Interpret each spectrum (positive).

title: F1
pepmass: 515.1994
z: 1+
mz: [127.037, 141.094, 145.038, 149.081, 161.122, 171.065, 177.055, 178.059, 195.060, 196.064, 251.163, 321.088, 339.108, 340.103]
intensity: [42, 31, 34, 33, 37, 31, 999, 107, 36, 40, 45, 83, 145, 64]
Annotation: Composition C26H31N2O9+; not identified further. Eluted at 439 s.
Peaks: 340.103 C15H18NO8+ | 339.108 C16H19O8+ | 251.163 C15H23O3+ | 177.055 C10H9O3+ | 127.037 C6H7O3+

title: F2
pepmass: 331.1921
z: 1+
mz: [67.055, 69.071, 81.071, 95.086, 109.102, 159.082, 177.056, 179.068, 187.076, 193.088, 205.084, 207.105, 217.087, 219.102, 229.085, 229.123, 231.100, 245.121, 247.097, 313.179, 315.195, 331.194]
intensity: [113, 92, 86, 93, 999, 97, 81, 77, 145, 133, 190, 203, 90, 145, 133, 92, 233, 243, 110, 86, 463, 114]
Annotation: Composition C20H27O4+; not identified further. Eluted at 940 s.
Peaks: 313.179 C20H25O3+ loss of H2O | 247.097 C14H15O4+ loss of C6H12 | 231.100 C14H15O3+ | 229.123 C15H17O2+ | 229.085 C14H13O3+ | 219.102 C13H15O3+ | 217.087 C13H13O3+ | 205.084 C12H13O3+ | 187.076 C12H11O2+ | 177.056 C10H9O3+ | 159.082 C11H11O+ | 109.102 C8H13+ | 95.086 C7H11+ | 81.071 C6H9+ | 69.071 C5H9+ | 67.055 C5H7+

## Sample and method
Organism or sample type: Eremophila duttonii
Instrument: micrOTOF-Q II
Material: leaf extract
Setting: eremean
Phylogenetic clade: h
Project: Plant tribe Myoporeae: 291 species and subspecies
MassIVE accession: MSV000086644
